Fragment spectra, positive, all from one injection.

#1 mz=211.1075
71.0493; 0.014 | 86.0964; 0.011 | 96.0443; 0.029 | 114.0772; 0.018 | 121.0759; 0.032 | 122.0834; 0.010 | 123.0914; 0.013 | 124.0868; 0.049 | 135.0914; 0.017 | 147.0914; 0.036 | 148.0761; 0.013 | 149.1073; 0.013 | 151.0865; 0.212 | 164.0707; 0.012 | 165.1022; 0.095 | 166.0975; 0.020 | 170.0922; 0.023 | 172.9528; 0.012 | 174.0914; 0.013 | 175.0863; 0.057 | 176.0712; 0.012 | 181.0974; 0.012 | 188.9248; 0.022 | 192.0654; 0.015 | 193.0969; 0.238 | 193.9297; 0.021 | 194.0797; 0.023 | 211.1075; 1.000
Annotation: The ion is C10H15N2O3+. tR 0.3 min.
Fragment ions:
211.1075: C10H15N2O3+ (precursor)
193.0969: C10H13N2O2+ loss of H2O
181.0974: C9H13N2O2+ loss of CH2O
176.0712: C10H10NO2+ loss of H2O + NH3
175.0863: C10H11N2O+ loss of 2 H2O
165.1022: C9H13N2O+ loss of CH2O2
164.0707: C9H10NO2+ loss of CH5NO
151.0865: C8H11N2O+ loss of C2H4O2
149.1073: C9H13N2+ loss of CH2O3
148.0761: C9H10NO+ loss of CH5NO2
147.0914: C9H11N2+ loss of CH2O2 + H2O
135.0914: C8H11N2+ loss of C2H4O3
123.0914: C7H11N2+ loss of C3H4O3
121.0759: C7H9N2+ loss of C3H6O3
96.0443: C5H6NO+
86.0964: C5H12N+
71.0493: C4H7O+

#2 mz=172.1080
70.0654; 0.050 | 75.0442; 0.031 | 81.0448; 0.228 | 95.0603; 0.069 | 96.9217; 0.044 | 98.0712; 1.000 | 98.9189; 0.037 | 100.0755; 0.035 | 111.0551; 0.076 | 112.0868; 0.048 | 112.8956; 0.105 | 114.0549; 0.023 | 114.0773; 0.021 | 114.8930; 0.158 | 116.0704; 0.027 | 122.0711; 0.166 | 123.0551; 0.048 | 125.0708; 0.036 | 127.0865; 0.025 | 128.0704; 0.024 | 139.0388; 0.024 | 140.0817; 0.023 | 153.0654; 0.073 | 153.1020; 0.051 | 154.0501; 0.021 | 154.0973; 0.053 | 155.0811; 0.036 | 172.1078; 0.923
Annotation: Likely formula C7H13N3O2 ([M+H]+, ion C7H14N3O2+). tR 0.3 min.
Fragment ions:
172.1078: C7H14N3O2+ (precursor)
154.0973: C7H12N3O+ loss of H2O
123.0551: C6H7N2O+ loss of CH7NO
122.0711: C6H8N3+ loss of CH6O2
112.0868: C5H10N3+ loss of C2H4O2
111.0551: C5H7N2O+ loss of C2H7NO
98.0712: C4H8N3+ loss of C3H6O2
95.0603: C5H7N2+ loss of C2H7NO2
81.0448: C4H5N2+ loss of C3H9NO2
70.0654: C4H8N+

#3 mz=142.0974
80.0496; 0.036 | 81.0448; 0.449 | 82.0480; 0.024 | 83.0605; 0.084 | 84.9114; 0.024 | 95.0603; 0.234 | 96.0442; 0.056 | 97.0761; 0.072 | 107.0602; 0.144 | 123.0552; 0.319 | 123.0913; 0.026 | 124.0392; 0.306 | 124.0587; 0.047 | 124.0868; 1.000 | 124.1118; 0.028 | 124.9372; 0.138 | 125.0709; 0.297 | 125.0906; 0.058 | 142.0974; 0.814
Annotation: [M+H]+ of C6H11N3O. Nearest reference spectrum Histidinol, NC(CO)Cc1cnc[nH]1; the fit is partial, so an isomer is as likely. Belongs to Organic nitrogen compounds > Organonitrogen compounds. tR 0.2 min.
Fragment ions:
142.0974: C6H12N3O+ (precursor)
125.0709: C6H9N2O+ loss of NH3
124.0868: C6H10N3+ loss of H2O
107.0602: C6H7N2+ loss of H2O + NH3
95.0603: C5H7N2+ loss of CH5NO
83.0605: C4H7N2+ loss of C2H5NO
81.0448: C4H5N2+ loss of C2H7NO

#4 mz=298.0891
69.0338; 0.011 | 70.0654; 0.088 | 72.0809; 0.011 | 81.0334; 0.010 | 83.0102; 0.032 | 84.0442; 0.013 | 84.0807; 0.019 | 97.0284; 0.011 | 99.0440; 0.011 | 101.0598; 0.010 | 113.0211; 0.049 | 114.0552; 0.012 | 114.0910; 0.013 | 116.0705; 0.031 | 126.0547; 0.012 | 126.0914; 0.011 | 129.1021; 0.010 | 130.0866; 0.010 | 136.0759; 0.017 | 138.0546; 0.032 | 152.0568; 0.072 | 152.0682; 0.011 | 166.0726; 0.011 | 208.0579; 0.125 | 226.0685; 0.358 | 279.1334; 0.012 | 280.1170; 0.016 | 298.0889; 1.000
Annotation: Likely formula C11H17NO7 ([M+Na]+, ion C11H17NNaO7+). tR 0.4 min.
Possible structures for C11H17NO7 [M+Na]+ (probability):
0.48 CC(O)=NC1C2OCC(O2)C(O)C1OC(C)C(=O)O
0.05 CC(=O)NC1C2COC(O2)C(O)C1OC(C)C(=O)O
0.47 something else
Fragment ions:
298.0889: C11H17NNaO7+ (precursor)
226.0685: C8H13NNaO5+ loss of C3H4O2
208.0579: C8H11NNaO4+ loss of C3H6O3
138.0546: C7H8NO2+
136.0759: C8H10NO+
116.0705: C5H10NO2+
113.0211: C3H6NaO3+
84.0807: C5H10N+
83.0102: C2H4NaO2+
70.0654: C4H8N+

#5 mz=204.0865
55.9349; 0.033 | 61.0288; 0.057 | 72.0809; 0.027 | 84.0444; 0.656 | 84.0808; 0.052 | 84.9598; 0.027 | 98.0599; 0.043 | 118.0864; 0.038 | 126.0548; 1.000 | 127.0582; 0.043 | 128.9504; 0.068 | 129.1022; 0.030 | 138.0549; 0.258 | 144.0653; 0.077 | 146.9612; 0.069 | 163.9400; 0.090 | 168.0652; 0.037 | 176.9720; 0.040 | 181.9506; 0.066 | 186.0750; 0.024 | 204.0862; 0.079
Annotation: [M+H-H2O]+ of N-acetylglucosamine (C8H15NO6); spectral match. CC(=O)NC1C(O)OC(CO)C(O)C1O. Compound class: Organic oxygen compounds > Organooxygen compounds. tR 0.2 min.
Fragment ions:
204.0862: C8H14NO5+ (precursor)
186.0750: C8H12NO4+ loss of H2O
168.0652: C8H10NO3+ loss of 2 H2O
144.0653: C6H10NO3+ loss of C2H4O2
138.0549: C7H8NO2+ loss of CH6O3
126.0548: C6H8NO2+ loss of C2H6O3
98.0599: C5H8NO+
84.0444: C4H6NO+
61.0288: C2H5O2+

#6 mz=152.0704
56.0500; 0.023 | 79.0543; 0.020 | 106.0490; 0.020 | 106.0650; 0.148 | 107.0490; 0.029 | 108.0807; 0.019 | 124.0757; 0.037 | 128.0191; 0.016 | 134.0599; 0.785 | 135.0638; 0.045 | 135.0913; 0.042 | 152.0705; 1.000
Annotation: The ion is C8H10NO2+. tR 0.3 min.
Fragment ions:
152.0705: C8H10NO2+ (precursor)
134.0599: C8H8NO+ loss of H2O
124.0757: C7H10NO+ loss of CO
106.0650: C7H8N+ loss of CH2O2

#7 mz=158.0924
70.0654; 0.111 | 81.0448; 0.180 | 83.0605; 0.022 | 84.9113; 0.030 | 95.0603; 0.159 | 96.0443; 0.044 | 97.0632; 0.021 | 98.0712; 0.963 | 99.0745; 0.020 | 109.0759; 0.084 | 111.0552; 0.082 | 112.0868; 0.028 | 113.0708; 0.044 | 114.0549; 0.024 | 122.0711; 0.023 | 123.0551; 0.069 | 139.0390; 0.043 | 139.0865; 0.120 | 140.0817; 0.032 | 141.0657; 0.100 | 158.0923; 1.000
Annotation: Likely formula C6H11N3O2 ([M+H]+, ion C6H12N3O2+). tR 0.3 min.
Fragment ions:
158.0923: C6H12N3O2+ (precursor)
141.0657: C6H9N2O2+ loss of NH3
123.0551: C6H7N2O+ loss of H2O + NH3
113.0708: C5H9N2O+ loss of CH3NO
111.0552: C5H7N2O+ loss of CH5NO
98.0712: C4H8N3+ loss of C2H4O2
96.0443: C5H6NO+ loss of CH6N2O
95.0603: C5H7N2+ loss of CH5NO2
81.0448: C4H5N2+ loss of C2H7NO2
70.0654: C4H8N+ loss of C2H4N2O2

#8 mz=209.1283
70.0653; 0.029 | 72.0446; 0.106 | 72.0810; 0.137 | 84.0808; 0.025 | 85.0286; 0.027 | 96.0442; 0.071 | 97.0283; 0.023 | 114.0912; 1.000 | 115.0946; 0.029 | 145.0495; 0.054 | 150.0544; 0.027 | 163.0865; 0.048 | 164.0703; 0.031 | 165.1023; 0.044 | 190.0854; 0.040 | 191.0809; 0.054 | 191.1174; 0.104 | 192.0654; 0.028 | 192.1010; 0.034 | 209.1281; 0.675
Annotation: The ion is C11H17N2O2+. tR 0.4 min.
Fragment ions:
209.1281: C11H17N2O2+ (precursor)
191.1174: C11H15N2O+ loss of H2O
165.1023: C9H13N2O+ loss of C2H4O
163.0865: C9H11N2O+ loss of C2H6O
114.0912: C6H12NO+ loss of C5H5NO
96.0442: C5H6NO+
72.0810: C4H10N+
72.0446: C3H6NO+

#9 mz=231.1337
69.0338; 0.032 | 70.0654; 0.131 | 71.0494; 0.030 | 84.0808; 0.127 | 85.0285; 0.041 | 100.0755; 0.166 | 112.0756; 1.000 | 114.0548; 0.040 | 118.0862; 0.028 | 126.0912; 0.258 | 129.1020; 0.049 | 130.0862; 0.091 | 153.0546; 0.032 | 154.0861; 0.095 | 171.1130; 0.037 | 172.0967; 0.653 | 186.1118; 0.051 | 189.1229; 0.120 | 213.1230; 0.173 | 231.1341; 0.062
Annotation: Likely formula C10H18N2O4 ([M+H]+, ion C10H19N2O4+). Likely class: Carboxylic acids and derivatives. tR 0.4 min.
Fragment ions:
231.1341: C10H19N2O4+ (precursor)
213.1230: C10H17N2O3+ loss of H2O
189.1229: C8H17N2O3+ loss of C2H2O
186.1118: C9H16NO3+ loss of CH3NO
172.0967: C8H14NO3+ loss of C2H5NO
154.0861: C8H12NO2+ loss of C2H7NO2
130.0862: C6H12NO2+
129.1020: C6H13N2O+
126.0912: C7H12NO+
112.0756: C6H10NO+
100.0755: C5H10NO+
85.0285: C4H5O2+
84.0808: C5H10N+
70.0654: C4H8N+

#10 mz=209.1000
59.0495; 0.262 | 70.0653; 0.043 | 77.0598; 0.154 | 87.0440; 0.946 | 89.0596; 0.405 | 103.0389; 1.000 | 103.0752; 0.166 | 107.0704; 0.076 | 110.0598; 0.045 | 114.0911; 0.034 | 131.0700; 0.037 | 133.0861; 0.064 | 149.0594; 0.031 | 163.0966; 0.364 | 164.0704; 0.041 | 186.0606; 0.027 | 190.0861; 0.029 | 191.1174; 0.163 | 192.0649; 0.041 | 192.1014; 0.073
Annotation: The ion is C8H17O6+. tR 0.5 min.
Fragment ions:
163.0966: C7H15O4+ loss of CH2O2
133.0861: C6H13O3+ loss of C2H4O3
107.0704: C4H11O3+
103.0752: C5H11O2+
103.0389: C4H7O3+
89.0596: C4H9O2+
87.0440: C4H7O2+
77.0598: C3H9O2+
59.0495: C3H7O+

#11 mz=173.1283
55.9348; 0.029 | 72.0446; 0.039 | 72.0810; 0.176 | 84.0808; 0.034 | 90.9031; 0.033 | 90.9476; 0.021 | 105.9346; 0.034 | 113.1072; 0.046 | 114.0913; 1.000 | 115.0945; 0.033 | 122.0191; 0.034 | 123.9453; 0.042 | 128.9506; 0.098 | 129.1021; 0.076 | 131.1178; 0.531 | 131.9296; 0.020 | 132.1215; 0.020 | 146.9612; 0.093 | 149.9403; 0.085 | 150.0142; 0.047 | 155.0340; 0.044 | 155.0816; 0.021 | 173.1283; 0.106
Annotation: Likely formula C8H16N2O2 ([M+H]+, ion C8H17N2O2+). tR 0.5 min.
Possible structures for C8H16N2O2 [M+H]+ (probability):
0.30 N-(4-acetamidobutyl)acetamide, CC(=O)NCCCCNC(C)=O
0.70 something else
Fragment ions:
173.1283: C8H17N2O2+ (precursor)
131.1178: C6H15N2O+ loss of C2H2O
129.1021: C6H13N2O+ loss of C2H4O
114.0913: C6H12NO+ loss of C2H5NO
113.1072: C6H13N2+ loss of C2H4O2
72.0810: C4H10N+

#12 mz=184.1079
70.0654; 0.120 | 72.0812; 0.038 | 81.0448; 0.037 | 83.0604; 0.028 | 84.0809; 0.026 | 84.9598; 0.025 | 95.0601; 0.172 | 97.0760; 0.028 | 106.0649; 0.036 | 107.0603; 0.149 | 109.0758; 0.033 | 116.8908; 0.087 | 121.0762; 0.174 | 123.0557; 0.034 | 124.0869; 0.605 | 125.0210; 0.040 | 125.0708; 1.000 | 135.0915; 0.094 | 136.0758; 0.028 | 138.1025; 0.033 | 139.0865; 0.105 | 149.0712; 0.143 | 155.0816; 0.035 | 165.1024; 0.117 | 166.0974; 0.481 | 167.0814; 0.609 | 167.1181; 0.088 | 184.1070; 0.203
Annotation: Likely formula C8H13N3O2 ([M+H]+, ion C8H14N3O2+). tR 0.2 min.
Fragment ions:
184.1070: C8H14N3O2+ (precursor)
167.0814: C8H11N2O2+ loss of NH3
166.0974: C8H12N3O+ loss of H2O
149.0712: C8H9N2O+ loss of H2O + NH3
139.0865: C7H11N2O+ loss of CH3NO
125.0708: C6H9N2O+ loss of C2H5NO
124.0869: C6H10N3+ loss of C2H4O2
121.0762: C7H9N2+ loss of CH5NO2
107.0603: C6H7N2+ loss of C2H7NO2
95.0601: C5H7N2+ loss of C3H7NO2
70.0654: C4H8N+

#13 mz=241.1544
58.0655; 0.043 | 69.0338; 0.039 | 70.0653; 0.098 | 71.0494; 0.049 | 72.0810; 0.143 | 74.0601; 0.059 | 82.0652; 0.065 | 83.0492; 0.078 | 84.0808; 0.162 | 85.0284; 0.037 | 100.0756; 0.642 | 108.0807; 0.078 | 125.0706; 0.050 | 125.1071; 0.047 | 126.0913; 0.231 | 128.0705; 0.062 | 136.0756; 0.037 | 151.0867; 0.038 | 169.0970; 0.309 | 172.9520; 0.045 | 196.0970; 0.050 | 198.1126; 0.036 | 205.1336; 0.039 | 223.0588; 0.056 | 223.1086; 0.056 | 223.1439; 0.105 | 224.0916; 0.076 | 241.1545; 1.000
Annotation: The ion is C12H21N2O3+. tR 0.4 min.
Fragment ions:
241.1545: C12H21N2O3+ (precursor)
223.1439: C12H19N2O2+ loss of H2O
205.1336: C12H17N2O+ loss of 2 H2O
198.1126: C10H16NO3+ loss of C2H5N
196.0970: C10H14NO3+ loss of C2H7N
169.0970: C8H13N2O2+ loss of C4H8O
151.0867: C8H11N2O+ loss of C4H10O2
136.0756: C8H10NO+
128.0705: C6H10NO2+
126.0913: C7H12NO+
125.1071: C7H13N2+
125.0706: C6H9N2O+
108.0807: C7H10N+
100.0756: C5H10NO+
85.0284: C4H5O2+
84.0808: C5H10N+
83.0492: C5H7O+
82.0652: C5H8N+
74.0601: C3H8NO+
72.0810: C4H10N+
71.0494: C4H7O+
70.0653: C4H8N+
69.0338: C4H5O+
58.0655: C3H8N+

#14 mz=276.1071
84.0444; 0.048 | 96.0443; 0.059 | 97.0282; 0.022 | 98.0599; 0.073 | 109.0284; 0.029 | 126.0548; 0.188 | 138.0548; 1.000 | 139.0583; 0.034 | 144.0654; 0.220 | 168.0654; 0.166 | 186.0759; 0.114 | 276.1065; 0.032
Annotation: The ion is C11H18NO7+. tR 0.4 min.
Fragment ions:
276.1065: C11H18NO7+ (precursor)
186.0759: C8H12NO4+ loss of C3H6O3
168.0654: C8H10NO3+
144.0654: C6H10NO3+
138.0548: C7H8NO2+
126.0548: C6H8NO2+
98.0599: C5H8NO+
96.0443: C5H6NO+
84.0444: C4H6NO+

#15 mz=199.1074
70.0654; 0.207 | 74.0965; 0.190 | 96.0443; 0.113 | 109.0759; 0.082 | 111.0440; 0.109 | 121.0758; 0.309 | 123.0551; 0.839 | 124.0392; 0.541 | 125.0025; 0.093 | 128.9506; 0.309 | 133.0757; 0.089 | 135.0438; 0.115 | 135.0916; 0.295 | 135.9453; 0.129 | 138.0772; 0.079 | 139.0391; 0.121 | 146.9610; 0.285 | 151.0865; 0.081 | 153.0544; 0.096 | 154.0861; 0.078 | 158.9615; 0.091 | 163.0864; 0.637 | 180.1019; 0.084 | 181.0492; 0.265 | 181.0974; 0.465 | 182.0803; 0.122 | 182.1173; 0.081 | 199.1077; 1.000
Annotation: Likely formula C9H14N2O3 ([M+H]+, ion C9H15N2O3+). tR 0.4 min.
Possible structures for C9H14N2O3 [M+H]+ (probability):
0.23 2-Methyl-3-(2',3',4'-trihydroxybutyl)pyrazine, Cc1nccnc1CC(O)C(O)CO
0.77 something else
Fragment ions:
199.1077: C9H15N2O3+ (precursor)
182.0803: C9H12NO3+ loss of NH3
181.0974: C9H13N2O2+ loss of H2O
163.0864: C9H11N2O+ loss of 2 H2O
154.0861: C8H12NO2+ loss of CH3NO
153.0544: C8H9O3+ loss of CH6N2
151.0865: C8H11N2O+ loss of CH4O2
139.0391: C7H7O3+ loss of C2H8N2
135.0916: C8H11N2+ loss of CH2O2 + H2O
135.0438: C8H7O2+ loss of CH8N2O
133.0757: C8H9N2+ loss of CH6O3
124.0392: C6H6NO2+ loss of C3H9NO
123.0551: C6H7N2O+ loss of C3H8O2
121.0758: C7H9N2+ loss of C2H6O3
111.0440: C6H7O2+ loss of C3H8N2O
109.0759: C6H9N2+ loss of C3H6O3
96.0443: C5H6NO+
74.0965: C4H12N+
70.0654: C4H8N+

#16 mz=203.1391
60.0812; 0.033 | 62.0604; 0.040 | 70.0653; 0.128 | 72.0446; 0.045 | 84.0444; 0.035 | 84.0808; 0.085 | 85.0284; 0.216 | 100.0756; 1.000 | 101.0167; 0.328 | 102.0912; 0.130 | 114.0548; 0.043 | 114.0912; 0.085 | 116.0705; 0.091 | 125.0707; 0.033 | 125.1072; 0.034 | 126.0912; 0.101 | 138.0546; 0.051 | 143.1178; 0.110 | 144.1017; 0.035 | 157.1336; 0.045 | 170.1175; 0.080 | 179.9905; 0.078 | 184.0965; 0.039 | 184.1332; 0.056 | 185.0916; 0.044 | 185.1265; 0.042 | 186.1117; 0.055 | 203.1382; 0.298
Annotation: The ion is C9H19N2O3+. tR 0.3 min.
Fragment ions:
203.1382: C9H19N2O3+ (precursor)
186.1117: C9H16NO3+ loss of NH3
157.1336: C8H17N2O+ loss of CH2O2
143.1178: C7H15N2O+ loss of C2H4O2
126.0912: C7H12NO+ loss of C2H7NO2
116.0705: C5H10NO2+ loss of C4H9NO
114.0912: C6H12NO+ loss of C3H7NO2
114.0548: C5H8NO2+ loss of C4H11NO
102.0912: C5H12NO+
100.0756: C5H10NO+
85.0284: C4H5O2+
84.0808: C5H10N+
72.0446: C3H6NO+
70.0653: C4H8N+

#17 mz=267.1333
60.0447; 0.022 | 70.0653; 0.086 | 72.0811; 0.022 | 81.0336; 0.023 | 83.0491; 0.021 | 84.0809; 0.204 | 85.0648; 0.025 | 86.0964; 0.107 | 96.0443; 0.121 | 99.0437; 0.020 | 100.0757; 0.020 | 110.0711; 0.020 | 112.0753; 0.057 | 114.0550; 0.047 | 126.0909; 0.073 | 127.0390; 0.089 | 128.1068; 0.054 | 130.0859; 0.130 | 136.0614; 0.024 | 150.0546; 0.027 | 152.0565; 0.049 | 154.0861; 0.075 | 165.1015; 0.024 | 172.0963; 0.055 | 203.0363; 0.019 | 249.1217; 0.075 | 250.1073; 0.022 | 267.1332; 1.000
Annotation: Tentative composition C13H19N2O4+. tR 0.4 min.
Fragment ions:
267.1332: C13H19N2O4+ (precursor)
250.1073: C13H16NO4+ loss of NH3
172.0963: C8H14NO3+ loss of C5H5NO
165.1015: C9H13N2O+
154.0861: C8H12NO2+
150.0546: C8H8NO2+
130.0859: C6H12NO2+
128.1068: C7H14NO+
127.0390: C6H7O3+
126.0909: C7H12NO+
114.0550: C5H8NO2+
112.0753: C6H10NO+
100.0757: C5H10NO+
99.0437: C5H7O2+
96.0443: C5H6NO+
86.0964: C5H12N+
85.0648: C5H9O+
84.0809: C5H10N+
83.0491: C5H7O+
81.0336: C5H5O+
72.0811: C4H10N+
70.0653: C4H8N+
60.0447: C2H6NO+

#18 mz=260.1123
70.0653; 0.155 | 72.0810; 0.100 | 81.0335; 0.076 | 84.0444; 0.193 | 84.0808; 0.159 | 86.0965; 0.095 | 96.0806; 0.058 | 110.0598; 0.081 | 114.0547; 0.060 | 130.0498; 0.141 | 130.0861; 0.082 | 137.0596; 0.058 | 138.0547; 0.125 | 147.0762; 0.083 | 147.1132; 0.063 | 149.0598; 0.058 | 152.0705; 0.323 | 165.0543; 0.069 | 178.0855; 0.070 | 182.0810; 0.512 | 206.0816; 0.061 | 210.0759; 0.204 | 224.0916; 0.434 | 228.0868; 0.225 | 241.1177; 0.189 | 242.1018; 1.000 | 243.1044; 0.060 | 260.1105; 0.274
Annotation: The ion is C11H18NO6+. tR 0.3 min.
Fragment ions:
260.1105: C11H18NO6+ (precursor)
242.1018: C11H16NO5+ loss of H2O
228.0868: C10H14NO5+ loss of CH4O
224.0916: C11H14NO4+ loss of 2 H2O
210.0759: C10H12NO4+ loss of CH6O2
206.0816: C11H12NO3+ loss of 3 H2O
182.0810: C9H12NO3+ loss of C2H6O3
178.0855: C10H12NO2+ loss of CH6O4
165.0543: C9H9O3+ loss of C2H9NO3
152.0705: C8H10NO2+
149.0598: C9H9O2+
138.0547: C7H8NO2+
137.0596: C8H9O2+
130.0861: C6H12NO2+
130.0498: C5H8NO3+
114.0547: C5H8NO2+
110.0598: C6H8NO+
96.0806: C6H10N+
86.0965: C5H12N+
84.0808: C5H10N+
84.0444: C4H6NO+
81.0335: C5H5O+
72.0810: C4H10N+
70.0653: C4H8N+

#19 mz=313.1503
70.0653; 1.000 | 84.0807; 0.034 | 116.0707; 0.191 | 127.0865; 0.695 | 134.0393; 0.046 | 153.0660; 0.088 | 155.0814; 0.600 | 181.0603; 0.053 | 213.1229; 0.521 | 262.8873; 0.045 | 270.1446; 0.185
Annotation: Likely formula C13H20N4O5 ([M+H]+, ion C13H21N4O5+). tR 0.6 min.
Possible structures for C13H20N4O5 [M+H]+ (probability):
0.19 NC(=O)NCC(=O)N1CCCC1C(=O)N1CCCC1C(=O)O (in silico)
0.81 something else
Fragment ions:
270.1446: C12H20N3O4+ loss of HNCO
213.1229: C10H17N2O3+
181.0603: C8H9N2O3+
155.0814: C7H11N2O2+
153.0660: C7H9N2O2+
127.0865: C6H11N2O+
116.0707: C5H10NO2+
70.0653: C4H8N+

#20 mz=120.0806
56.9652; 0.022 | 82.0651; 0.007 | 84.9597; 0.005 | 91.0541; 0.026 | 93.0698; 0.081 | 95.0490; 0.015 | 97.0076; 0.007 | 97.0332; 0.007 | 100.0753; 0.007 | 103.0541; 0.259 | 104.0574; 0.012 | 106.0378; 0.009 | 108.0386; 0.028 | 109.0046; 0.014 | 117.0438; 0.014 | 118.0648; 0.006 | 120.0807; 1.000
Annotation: The ion is C8H10N+. tR 0.5 min.
Fragment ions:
120.0807: C8H10N+ (precursor)
103.0541: C8H7+ loss of NH3
93.0698: C7H9+ loss of HCN
91.0541: C7H7+ loss of CH3N

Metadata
Organism or sample type: Homo sapiens
Mass spectrometer: Q Exactive
Preparation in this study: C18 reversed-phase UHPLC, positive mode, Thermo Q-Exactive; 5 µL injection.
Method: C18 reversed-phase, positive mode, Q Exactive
Time: 12:00
Dataset: SEED - - part 1 Jan 2018
Repository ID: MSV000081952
